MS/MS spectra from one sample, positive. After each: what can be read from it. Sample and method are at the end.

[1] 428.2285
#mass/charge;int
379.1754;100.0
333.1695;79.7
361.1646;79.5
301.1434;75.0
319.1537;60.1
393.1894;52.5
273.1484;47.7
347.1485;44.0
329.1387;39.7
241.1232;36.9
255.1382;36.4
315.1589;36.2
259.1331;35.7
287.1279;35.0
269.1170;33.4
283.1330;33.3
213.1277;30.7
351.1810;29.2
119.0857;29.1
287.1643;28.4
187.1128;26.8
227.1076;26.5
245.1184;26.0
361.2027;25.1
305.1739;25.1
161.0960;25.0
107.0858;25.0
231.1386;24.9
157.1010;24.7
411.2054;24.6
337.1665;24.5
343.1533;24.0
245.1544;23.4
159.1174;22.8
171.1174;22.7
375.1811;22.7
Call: Composition C21H34NO8+; not identified further. Confidence 0.99. Elutes at 8.8 min.
Peak formulas, by exact mass: 107.0858 = C8H11+; 119.0857 = C9H11+; 157.1010 = C12H13+; 159.1174 = C12H15+; 161.0960 = C11H13O+; 171.1174 = C13H15+; 187.1128 = C13H15O+; 213.1277 = C15H17O+; 227.1076 = C15H15O2+; 231.1386 = C15H19O2+; 245.1544 = C16H21O2+; 283.1330 = C18H19O3+; 287.1643 = C18H23O3+; 301.1434 = C18H21O4+; 305.1739 = C18H25O4+; 315.1589 = C19H23O4+; 319.1537 = C18H23O5+; 329.1387 = C19H21O5+ (loss of C2H13NO3); 333.1695 = C19H25O5+ (loss of C2H9NO3); 337.1665 = C21H23NO3+•; 343.1533 = C20H23O5+ (loss of CH11NO3); 347.1485 = C19H23O6+ (loss of C2H11NO2); 351.1810 = C19H27O6+ (loss of C2H7NO2); 361.1646 = C20H25O6+ (loss of CH9NO2); 375.1811 = C21H27O6+ (loss of 2 H2O + NH3); 379.1754 = C20H27O7+ (loss of CH7NO)

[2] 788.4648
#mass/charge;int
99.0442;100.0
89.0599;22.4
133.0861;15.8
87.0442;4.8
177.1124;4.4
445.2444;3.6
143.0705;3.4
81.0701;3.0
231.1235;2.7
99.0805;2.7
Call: Ion C36H70NO17+, likely [M+NH4]+ of C36H66O17; structure open. Confidence 0.95. Elutes at 8.4 min.
Peak formulas, by exact mass: 87.0442 = C4H7O2+; 89.0599 = C4H9O2+; 99.0442 = C5H7O2+; 133.0861 = C6H13O3+; 177.1124 = C8H17O4+

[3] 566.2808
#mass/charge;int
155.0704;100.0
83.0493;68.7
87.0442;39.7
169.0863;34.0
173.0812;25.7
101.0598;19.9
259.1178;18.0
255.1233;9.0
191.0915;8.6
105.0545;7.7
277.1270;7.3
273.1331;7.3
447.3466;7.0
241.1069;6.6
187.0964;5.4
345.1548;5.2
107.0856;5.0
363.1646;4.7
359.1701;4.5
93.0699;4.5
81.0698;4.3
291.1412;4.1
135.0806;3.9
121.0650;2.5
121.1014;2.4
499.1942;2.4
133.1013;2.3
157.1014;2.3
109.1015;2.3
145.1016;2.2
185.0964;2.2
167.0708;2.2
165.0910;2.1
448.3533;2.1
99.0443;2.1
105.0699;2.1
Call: Ion C25H44NO13+, likely [M+NH4]+ of C25H40O13; structure open. Likely class: Carboxylic acids and derivatives. Confidence 0.98. Elutes at 8.6 min.
Peak formulas, by exact mass: 81.0698 = C6H9+; 83.0493 = C5H7O+; 87.0442 = C4H7O2+; 93.0699 = C7H9+; 101.0598 = C5H9O2+; 105.0545 = C4H9O3+; 107.0856 = C8H11+; 155.0704 = C8H11O3+; 169.0863 = C9H13O3+; 173.0812 = C8H13O4+; 187.0964 = C9H15O4+; 191.0915 = C8H15O5+; 241.1069 = C12H17O5+; 255.1233 = C13H19O5+; 259.1178 = C12H19O6+; 273.1331 = C13H21O6+; 345.1548 = C16H25O8+; 359.1701 = C17H27O8+; 363.1646 = C16H27O9+

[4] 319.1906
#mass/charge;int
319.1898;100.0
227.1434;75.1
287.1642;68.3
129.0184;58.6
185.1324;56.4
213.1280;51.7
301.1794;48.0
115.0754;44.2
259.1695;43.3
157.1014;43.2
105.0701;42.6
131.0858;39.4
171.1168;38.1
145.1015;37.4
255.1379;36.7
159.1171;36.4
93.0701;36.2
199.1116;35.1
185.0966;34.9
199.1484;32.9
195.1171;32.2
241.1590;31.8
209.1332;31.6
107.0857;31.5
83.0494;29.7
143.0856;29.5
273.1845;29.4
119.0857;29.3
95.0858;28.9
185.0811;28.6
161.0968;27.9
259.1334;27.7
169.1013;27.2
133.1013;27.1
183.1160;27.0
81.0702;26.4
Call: Composition C19H27O4+; not identified further. Confidence 0.99. Elutes at 8.9 min.
Peak formulas, by exact mass: 81.0702 = C6H9+; 83.0494 = C5H7O+; 93.0701 = C7H9+; 95.0858 = C7H11+; 105.0701 = C8H9+; 107.0857 = C8H11+; 115.0754 = C6H11O2+; 119.0857 = C9H11+; 129.0184 = C5H5O4+; 131.0858 = C10H11+; 133.1013 = C10H13+; 143.0856 = C11H11+; 145.1015 = C11H13+; 157.1014 = C12H13+; 159.1171 = C12H15+; 161.0968 = C11H13O+; 169.1013 = C13H13+; 171.1168 = C13H15+; 185.0811 = C9H13O4+; 185.0966 = C13H13O+; 185.1324 = C14H17+; 199.1116 = C14H15O+; 199.1484 = C15H19+; 209.1332 = C16H17+; 213.1280 = C15H17O+; 227.1434 = C16H19O+ (loss of C3H8O3); 241.1590 = C17H21O+ (loss of C2H6O3); 255.1379 = C17H19O2+ (loss of C2H8O2); 259.1334 = C16H19O3+ (loss of C3H8O); 259.1695 = C17H23O2+ (loss of C2H4O2); 273.1845 = C18H25O2+ (loss of CH2O2); 287.1642 = C18H23O3+ (loss of CH4O); 301.1794 = C19H25O3+ (loss of H2O); 319.1898 = precursor

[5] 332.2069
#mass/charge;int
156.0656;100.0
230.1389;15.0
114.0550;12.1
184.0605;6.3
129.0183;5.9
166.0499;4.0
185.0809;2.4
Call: Ion C16H30NO6+, likely [M+H]+ of C16H29NO6; structure open. Confidence 0.98. Elutes at 9.0 min.
Peak formulas, by exact mass: 114.0550 = C5H8NO2+; 129.0183 = C5H5O4+; 156.0656 = C7H10NO3+; 166.0499 = C8H8NO3+; 230.1389 = C11H20NO4+

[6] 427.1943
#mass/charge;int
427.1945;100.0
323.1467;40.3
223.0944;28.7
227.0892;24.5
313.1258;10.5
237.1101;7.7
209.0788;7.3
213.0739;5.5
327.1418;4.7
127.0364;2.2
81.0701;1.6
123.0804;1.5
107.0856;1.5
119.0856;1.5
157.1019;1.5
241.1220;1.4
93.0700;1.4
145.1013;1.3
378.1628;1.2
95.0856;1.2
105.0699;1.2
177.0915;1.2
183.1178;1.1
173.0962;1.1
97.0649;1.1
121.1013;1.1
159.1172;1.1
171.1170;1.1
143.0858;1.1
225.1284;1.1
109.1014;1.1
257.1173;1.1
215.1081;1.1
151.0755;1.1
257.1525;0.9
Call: Ion C19H32NaO9+, likely [M+Na]+ of C19H32O9; structure open. Confidence 0.93. Elutes at 8.9 min.
Peak formulas, by exact mass: 127.0364 = C4H8NaO3+; 209.0788 = C9H14NaO4+; 213.0739 = C8H14NaO5+; 223.0944 = C10H16NaO4+; 227.0892 = C9H16NaO5+; 237.1101 = C11H18NaO4+; 313.1258 = C13H22NaO7+; 323.1467 = C15H24NaO6+; 327.1418 = C14H24NaO7+; 427.1945 = precursor

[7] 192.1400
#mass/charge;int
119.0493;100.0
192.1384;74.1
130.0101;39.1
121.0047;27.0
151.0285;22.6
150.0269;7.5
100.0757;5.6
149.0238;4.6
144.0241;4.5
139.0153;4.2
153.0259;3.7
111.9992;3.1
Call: Composition C12H18NO+; not identified further. Likely class: Benzene and substituted derivatives. Confidence 0.92. Elutes at 8.9 min.
Peak formulas, by exact mass: 100.0757 = C5H10NO+ (loss of C7H8); 119.0493 = C8H7O+ (loss of C4H11N); 192.1384 = precursor

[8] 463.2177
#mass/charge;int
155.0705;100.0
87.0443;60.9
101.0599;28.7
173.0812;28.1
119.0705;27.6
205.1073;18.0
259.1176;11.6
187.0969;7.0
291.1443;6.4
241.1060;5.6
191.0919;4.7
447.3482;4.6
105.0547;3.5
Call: Composition C21H35O11+; not identified further. Likely class: Carboxylic acids and derivatives. Confidence 0.99. Elutes at 8.5 min.
Peak formulas, by exact mass: 87.0443 = C4H7O2+; 101.0599 = C5H9O2+; 119.0705 = C5H11O3+; 155.0705 = C8H11O3+; 173.0812 = C8H13O4+; 187.0969 = C9H15O4+; 191.0919 = C8H15O5+; 205.1073 = C9H17O5+; 259.1176 = C12H19O6+; 291.1443 = C13H23O7+

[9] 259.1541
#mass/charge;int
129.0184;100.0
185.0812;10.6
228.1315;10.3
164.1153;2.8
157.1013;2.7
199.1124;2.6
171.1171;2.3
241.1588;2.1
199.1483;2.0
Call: Ion C13H23O5+, likely [M+H]+ of C13H22O5; structure open. Confidence 0.92. Elutes at 8.6 min.
Peak formulas, by exact mass: 129.0184 = C5H5O4+; 185.0812 = C9H13O4+ (loss of C4H10O)
Possible structures for C13H22O5 [M+H]+ (probability): dibutyl 2-acetylpropanedioate, CCCCOC(=O)C(C(C)=O)C(=O)OCCCC, p=0.06; dibutyl 3-oxopentanedioate, CCCCOC(=O)CC(=O)CC(=O)OCCCC, p=0.04; none of these, p=0.90

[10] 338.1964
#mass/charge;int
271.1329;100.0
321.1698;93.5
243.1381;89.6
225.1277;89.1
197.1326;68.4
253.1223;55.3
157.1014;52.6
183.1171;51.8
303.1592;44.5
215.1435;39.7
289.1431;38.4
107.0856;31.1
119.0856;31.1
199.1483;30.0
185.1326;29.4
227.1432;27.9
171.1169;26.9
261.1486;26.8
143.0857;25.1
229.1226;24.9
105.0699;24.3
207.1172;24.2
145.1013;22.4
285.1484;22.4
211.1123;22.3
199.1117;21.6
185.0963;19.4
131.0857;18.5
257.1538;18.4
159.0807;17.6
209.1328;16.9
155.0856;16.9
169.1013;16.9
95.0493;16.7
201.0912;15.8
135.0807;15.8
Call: Ion C18H28NO5+, likely [M+NH4]+ of C18H24O5; structure open. Confidence 1.00. Elutes at 8.7 min.
Peak formulas, by exact mass: 95.0493 = C6H7O+; 105.0699 = C8H9+; 107.0856 = C8H11+; 119.0856 = C9H11+; 131.0857 = C10H11+; 135.0807 = C9H11O+; 143.0857 = C11H11+; 145.1013 = C11H13+; 155.0856 = C12H11+; 157.1014 = C12H13+; 159.0807 = C11H11O+; 169.1013 = C13H13+; 171.1169 = C13H15+; 183.1171 = C14H15+; 185.0963 = C13H13O+; 185.1326 = C14H17+; 197.1326 = C15H17+; 199.1483 = C15H19+; 207.1172 = C16H15+; 209.1328 = C16H17+; 211.1123 = C15H15O+; 215.1435 = C15H19O+; 225.1277 = C16H17O+; 227.1432 = C16H19O+; 229.1226 = C15H17O2+; 243.1381 = C16H19O2+ (loss of C2H9NO3); 253.1223 = C17H17O2+ (loss of CH11NO3); 257.1538 = C17H21O2+ (loss of CH7NO3); 261.1486 = C16H21O3+ (loss of C2H7NO2); 271.1329 = C17H19O3+ (loss of CH9NO2); 285.1484 = C18H21O3+ (loss of 2 H2O + NH3); 289.1431 = C17H21O4+ (loss of CH7NO); 303.1592 = C18H23O4+ (loss of H2O + NH3); 321.1698 = C18H25O5+ (loss of NH3)

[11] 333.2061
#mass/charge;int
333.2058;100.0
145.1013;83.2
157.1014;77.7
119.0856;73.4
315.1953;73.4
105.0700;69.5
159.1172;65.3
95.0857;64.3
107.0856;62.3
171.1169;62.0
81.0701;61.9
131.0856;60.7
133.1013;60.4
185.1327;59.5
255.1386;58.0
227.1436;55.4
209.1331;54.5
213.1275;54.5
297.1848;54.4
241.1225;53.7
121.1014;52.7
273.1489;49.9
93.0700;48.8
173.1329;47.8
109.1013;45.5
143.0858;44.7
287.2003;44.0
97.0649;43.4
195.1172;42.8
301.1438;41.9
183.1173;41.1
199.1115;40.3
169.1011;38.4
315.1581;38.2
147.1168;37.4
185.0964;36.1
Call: Composition C20H29O4+; not identified further. Confidence 1.00. Elutes at 8.8 min.
Peak formulas, by exact mass: 81.0701 = C6H9+; 93.0700 = C7H9+; 95.0857 = C7H11+; 97.0649 = C6H9O+; 105.0700 = C8H9+; 107.0856 = C8H11+; 109.1013 = C8H13+; 119.0856 = C9H11+; 121.1014 = C9H13+; 131.0856 = C10H11+; 133.1013 = C10H13+; 143.0858 = C11H11+; 145.1013 = C11H13+; 147.1168 = C11H15+; 157.1014 = C12H13+; 159.1172 = C12H15+; 169.1011 = C13H13+; 171.1169 = C13H15+; 173.1329 = C13H17+; 183.1173 = C14H15+; 185.0964 = C13H13O+; 185.1327 = C14H17+; 199.1115 = C14H15O+; 213.1275 = C15H17O+; 227.1436 = C16H19O+; 255.1386 = C17H19O2+ (loss of C3H10O2); 273.1489 = C17H21O3+ (loss of C3H8O); 287.2003 = C19H27O2+ (loss of CH2O2); 297.1848 = C20H25O2+ (loss of 2 H2O); 315.1953 = C20H27O3+ (loss of H2O); 333.2058 = precursor

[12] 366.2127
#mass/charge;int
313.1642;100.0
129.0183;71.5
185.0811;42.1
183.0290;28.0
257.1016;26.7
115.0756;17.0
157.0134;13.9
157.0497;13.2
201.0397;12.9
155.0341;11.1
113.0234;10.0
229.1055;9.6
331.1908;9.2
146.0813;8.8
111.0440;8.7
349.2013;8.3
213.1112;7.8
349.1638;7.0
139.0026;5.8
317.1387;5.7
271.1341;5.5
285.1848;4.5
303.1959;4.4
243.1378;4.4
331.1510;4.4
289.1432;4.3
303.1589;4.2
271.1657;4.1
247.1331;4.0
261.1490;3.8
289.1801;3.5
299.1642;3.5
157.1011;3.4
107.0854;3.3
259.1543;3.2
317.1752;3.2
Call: Ion C16H32NO8+, likely [M+NH4]+ of C16H28O8; structure open. Likely class: Carboxylic acids and derivatives. Confidence 0.95. Elutes at 8.6 min.
Peak formulas, by exact mass: 111.0440 = C6H7O2+; 113.0234 = C5H5O3+; 115.0756 = C6H11O2+; 129.0183 = C5H5O4+; 155.0341 = C7H7O4+; 157.0134 = C6H5O5+; 157.0497 = C7H9O4+; 183.0290 = C8H7O5+; 185.0811 = C9H13O4+; 201.0397 = C8H9O6+; 247.1331 = C15H19O3+; 313.1642 = C16H25O6+ (loss of 2 H2O + NH3)

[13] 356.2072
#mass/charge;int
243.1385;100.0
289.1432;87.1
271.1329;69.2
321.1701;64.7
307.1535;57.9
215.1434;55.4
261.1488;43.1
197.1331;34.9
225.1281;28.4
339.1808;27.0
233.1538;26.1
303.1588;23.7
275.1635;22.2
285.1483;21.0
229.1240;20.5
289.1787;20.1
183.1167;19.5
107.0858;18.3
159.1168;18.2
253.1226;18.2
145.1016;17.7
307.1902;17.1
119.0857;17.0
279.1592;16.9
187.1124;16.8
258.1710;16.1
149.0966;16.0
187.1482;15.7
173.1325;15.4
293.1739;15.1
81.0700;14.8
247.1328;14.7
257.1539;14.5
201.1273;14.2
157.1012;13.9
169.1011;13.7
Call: Ion C18H30NO6+, likely [M+NH4]+ of C18H26O6; structure open. Confidence 0.99. Elutes at 8.5 min.
Peak formulas, by exact mass: 81.0700 = C6H9+; 107.0858 = C8H11+; 119.0857 = C9H11+; 145.1016 = C11H13+; 149.0966 = C10H13O+; 157.1012 = C12H13+; 159.1168 = C12H15+; 169.1011 = C13H13+; 173.1325 = C13H17+; 183.1167 = C14H15+; 187.1124 = C13H15O+; 187.1482 = C14H19+; 197.1331 = C15H17+; 215.1434 = C15H19O+; 225.1281 = C16H17O+; 233.1538 = C15H21O2+; 243.1385 = C16H19O2+; 247.1328 = C15H19O3+; 253.1226 = C17H17O2+; 257.1539 = C17H21O2+ (loss of CH9NO4); 258.1710 = C13H24NO4+ (loss of C5H6O2); 261.1488 = C16H21O3+ (loss of C2H9NO3); 271.1329 = C17H19O3+ (loss of CH11NO3); 275.1635 = C17H23O3+ (loss of CH7NO3); 279.1592 = C16H23O4+ (loss of C2H7NO2); 285.1483 = C18H21O3+ (loss of H9NO3); 289.1432 = C17H21O4+ (loss of CH9NO2); 293.1739 = C17H25O4+ (loss of CH5NO2); 303.1588 = C18H23O4+ (loss of 2 H2O + NH3); 307.1535 = C17H23O5+ (loss of CH7NO); 321.1701 = C18H25O5+ (loss of H2O + NH3); 339.1808 = C18H27O6+ (loss of NH3)

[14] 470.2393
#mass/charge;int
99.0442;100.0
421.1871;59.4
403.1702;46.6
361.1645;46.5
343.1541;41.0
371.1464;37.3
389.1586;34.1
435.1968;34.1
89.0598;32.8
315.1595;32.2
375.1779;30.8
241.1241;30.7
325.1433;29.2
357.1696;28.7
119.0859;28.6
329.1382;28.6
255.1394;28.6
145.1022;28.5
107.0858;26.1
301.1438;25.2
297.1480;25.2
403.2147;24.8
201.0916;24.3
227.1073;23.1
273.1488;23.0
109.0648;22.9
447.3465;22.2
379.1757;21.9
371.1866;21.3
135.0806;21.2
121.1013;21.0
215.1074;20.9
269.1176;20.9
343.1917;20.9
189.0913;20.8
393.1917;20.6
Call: Ion C23H36NO9+, likely [M+NH4]+ of C23H32O9; structure open. Confidence 0.94. Elutes at 8.7 min.
Peak formulas, by exact mass: 89.0598 = C4H9O2+; 99.0442 = C5H7O2+; 107.0858 = C8H11+; 109.0648 = C7H9O+; 119.0859 = C9H11+; 121.1013 = C9H13+; 135.0806 = C9H11O+; 145.1022 = C11H13+; 189.0913 = C12H13O2+; 201.0916 = C13H13O2+; 215.1074 = C14H15O2+; 227.1073 = C15H15O2+; 273.1488 = C17H21O3+; 325.1433 = C20H21O4+; 343.1541 = C20H23O5+; 343.1917 = C21H27O4+; 357.1696 = C21H25O5+; 361.1645 = C20H25O6+; 371.1866 = C22H27O5+ (loss of CH9NO4); 379.1757 = C20H27O7+ (loss of C3H9NO2); 389.1586 = C21H25O7+ (loss of C2H11NO2); 393.1917 = C21H29O7+ (loss of C2H7NO2); 421.1871 = C22H29O8+ (loss of CH7NO)

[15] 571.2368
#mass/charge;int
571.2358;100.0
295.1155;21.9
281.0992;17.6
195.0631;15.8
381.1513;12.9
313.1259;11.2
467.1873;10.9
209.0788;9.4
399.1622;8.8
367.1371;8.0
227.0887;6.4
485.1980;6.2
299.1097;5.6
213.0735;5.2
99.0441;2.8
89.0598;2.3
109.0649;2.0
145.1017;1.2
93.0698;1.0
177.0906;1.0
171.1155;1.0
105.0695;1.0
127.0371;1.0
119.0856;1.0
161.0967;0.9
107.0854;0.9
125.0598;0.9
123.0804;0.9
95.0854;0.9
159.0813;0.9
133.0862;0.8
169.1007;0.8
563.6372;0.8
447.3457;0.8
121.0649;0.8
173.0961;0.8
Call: Ion C25H40NaO13+, likely [M+Na]+ of C25H40O13; structure open. Likely class: Carboxylic acids and derivatives. Confidence 0.99. Elutes at 8.6 min.
Peak formulas, by exact mass: 89.0598 = C4H9O2+; 93.0698 = C7H9+; 99.0441 = C5H7O2+; 105.0695 = C8H9+; 107.0854 = C8H11+; 109.0649 = C7H9O+; 119.0856 = C9H11+; 123.0804 = C8H11O+; 125.0598 = C7H9O2+; 127.0371 = C4H8NaO3+; 145.1017 = C11H13+; 161.0967 = C11H13O+; 177.0906 = C11H13O2+; 195.0631 = C8H12NaO4+; 209.0788 = C9H14NaO4+; 213.0735 = C8H14NaO5+; 227.0887 = C9H16NaO5+; 281.0992 = C12H18NaO6+; 295.1155 = C13H20NaO6+; 299.1097 = C12H20NaO7+; 313.1259 = C13H22NaO7+; 367.1371 = C16H24NaO8+; 381.1513 = C17H26NaO8+; 399.1622 = C17H28NaO9+; 485.1980 = C21H34NaO11+ (loss of C4H6O2); 571.2358 = precursor
Possible structures for C25H40O13 [M+Na]+ (probability): COC(=O)CC(C)OC(=O)CC(C)OC(=O)CC(C)OC(=O)CC(C)OC(=O)CC(C)OC(=O)CC(C)O (in silico), p=0.08; CCC(O)C(=O)OC(CC)C(=O)OC(CC)C(=O)OC(CC)C(=O)OC(CC)C(=O)OC(CC)C(=O)OC, p=0.05; none of these, p=0.87

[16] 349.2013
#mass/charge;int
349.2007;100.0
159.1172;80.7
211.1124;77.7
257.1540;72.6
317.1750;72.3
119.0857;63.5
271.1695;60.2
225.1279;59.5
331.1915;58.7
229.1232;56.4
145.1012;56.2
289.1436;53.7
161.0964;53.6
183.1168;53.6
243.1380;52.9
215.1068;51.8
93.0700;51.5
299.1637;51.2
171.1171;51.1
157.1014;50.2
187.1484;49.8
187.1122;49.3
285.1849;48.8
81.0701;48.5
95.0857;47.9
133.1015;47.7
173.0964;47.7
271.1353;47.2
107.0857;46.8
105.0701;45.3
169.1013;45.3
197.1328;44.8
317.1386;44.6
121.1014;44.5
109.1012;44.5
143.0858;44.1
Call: Composition C20H29O5+; not identified further. Confidence 1.00. Elutes at 8.8 min.
Peak formulas, by exact mass: 81.0701 = C6H9+; 93.0700 = C7H9+; 95.0857 = C7H11+; 105.0701 = C8H9+; 107.0857 = C8H11+; 109.1012 = C8H13+; 119.0857 = C9H11+; 121.1014 = C9H13+; 133.1015 = C10H13+; 143.0858 = C11H11+; 145.1012 = C11H13+; 157.1014 = C12H13+; 159.1172 = C12H15+; 161.0964 = C11H13O+; 169.1013 = C13H13+; 171.1171 = C13H15+; 173.0964 = C12H13O+; 183.1168 = C14H15+; 187.1122 = C13H15O+; 187.1484 = C14H19+; 197.1328 = C15H17+; 215.1068 = C14H15O2+; 229.1232 = C15H17O2+; 243.1380 = C16H19O2+; 257.1540 = C17H21O2+ (loss of C3H8O3); 271.1695 = C18H23O2+ (loss of C2H6O3); 285.1849 = C19H25O2+ (loss of CH2O2 + H2O); 289.1436 = C17H21O4+ (loss of C3H8O); 299.1637 = C19H23O3+ (loss of CH6O2); 317.1750 = C19H25O4+ (loss of CH4O); 331.1915 = C20H27O4+ (loss of H2O); 349.2007 = precursor

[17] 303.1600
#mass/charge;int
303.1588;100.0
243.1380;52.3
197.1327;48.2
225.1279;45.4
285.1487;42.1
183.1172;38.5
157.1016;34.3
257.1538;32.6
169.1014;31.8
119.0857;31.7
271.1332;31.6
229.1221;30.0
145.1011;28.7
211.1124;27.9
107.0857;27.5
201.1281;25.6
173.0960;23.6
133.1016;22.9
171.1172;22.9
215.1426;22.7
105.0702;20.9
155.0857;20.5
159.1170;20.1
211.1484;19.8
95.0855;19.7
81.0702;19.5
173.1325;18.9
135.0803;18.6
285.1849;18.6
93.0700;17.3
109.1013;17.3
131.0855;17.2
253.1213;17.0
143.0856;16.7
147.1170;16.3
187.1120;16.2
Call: Composition C18H23O4+; not identified further. Confidence 0.97. Elutes at 8.7 min.
Peak formulas, by exact mass: 81.0702 = C6H9+; 93.0700 = C7H9+; 95.0855 = C7H11+; 105.0702 = C8H9+; 107.0857 = C8H11+; 109.1013 = C8H13+; 119.0857 = C9H11+; 131.0855 = C10H11+; 133.1016 = C10H13+; 135.0803 = C9H11O+; 143.0856 = C11H11+; 145.1011 = C11H13+; 147.1170 = C11H15+; 155.0857 = C12H11+; 157.1016 = C12H13+; 159.1170 = C12H15+; 169.1014 = C13H13+; 171.1172 = C13H15+; 173.0960 = C12H13O+; 173.1325 = C13H17+; 183.1172 = C14H15+; 187.1120 = C13H15O+; 197.1327 = C15H17+; 201.1281 = C14H17O+; 211.1124 = C15H15O+ (loss of C3H8O3); 211.1484 = C16H19+ (loss of C2H4O4); 215.1426 = C15H19O+ (loss of C3H4O3); 225.1279 = C16H17O+ (loss of C2H6O3); 229.1221 = C15H17O2+ (loss of C3H6O2); 243.1380 = C16H19O2+ (loss of C2H4O2); 257.1538 = C17H21O2+ (loss of CH2O2); 271.1332 = C17H19O3+ (loss of CH4O); 285.1487 = C18H21O3+ (loss of H2O); 303.1588 = precursor

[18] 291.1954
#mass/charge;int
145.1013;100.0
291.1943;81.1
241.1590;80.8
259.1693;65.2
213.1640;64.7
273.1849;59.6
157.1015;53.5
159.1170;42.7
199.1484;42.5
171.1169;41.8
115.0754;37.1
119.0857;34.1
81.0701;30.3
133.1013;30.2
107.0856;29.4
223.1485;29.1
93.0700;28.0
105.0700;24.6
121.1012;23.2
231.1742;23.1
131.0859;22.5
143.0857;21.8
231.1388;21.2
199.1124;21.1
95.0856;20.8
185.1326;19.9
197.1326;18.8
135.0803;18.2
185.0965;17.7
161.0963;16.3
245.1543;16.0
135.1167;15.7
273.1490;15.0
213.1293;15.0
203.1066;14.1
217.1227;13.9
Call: Composition C18H27O3+; not identified further. Confidence 1.00. Elutes at 8.8 min.
Peak formulas, by exact mass: 81.0701 = C6H9+; 93.0700 = C7H9+; 95.0856 = C7H11+; 105.0700 = C8H9+; 107.0856 = C8H11+; 115.0754 = C6H11O2+; 119.0857 = C9H11+; 121.1012 = C9H13+; 131.0859 = C10H11+; 133.1013 = C10H13+; 135.0803 = C9H11O+; 135.1167 = C10H15+; 143.0857 = C11H11+; 145.1013 = C11H13+; 157.1015 = C12H13+; 159.1170 = C12H15+; 161.0963 = C11H13O+; 171.1169 = C13H15+; 185.1326 = C14H17+; 197.1326 = C15H17+ (loss of C3H10O3); 199.1484 = C15H19+ (loss of C3H8O3); 203.1066 = C13H15O2+ (loss of C5H12O); 213.1640 = C16H21+ (loss of C2H6O3); 217.1227 = C14H17O2+ (loss of C4H10O); 223.1485 = C17H19+ (loss of CH8O3); 231.1388 = C15H19O2+ (loss of C3H8O); 231.1742 = C16H23O+ (loss of C2H4O2); 241.1590 = C17H21O+ (loss of CH6O2); 245.1543 = C16H21O2+ (loss of C2H6O); 259.1693 = C17H23O2+ (loss of CH4O); 273.1849 = C18H25O2+ (loss of H2O); 291.1943 = precursor

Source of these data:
Source given for the study: environmental samples
Instrument: Q Exactive
Preparation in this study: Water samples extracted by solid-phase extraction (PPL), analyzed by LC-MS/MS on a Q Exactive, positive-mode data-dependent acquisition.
Run details: extract: solid-phase extraction (PPL); setting: coral reef, Moorea; material: reef seawater dissolved organic matter (PPL extract)
Data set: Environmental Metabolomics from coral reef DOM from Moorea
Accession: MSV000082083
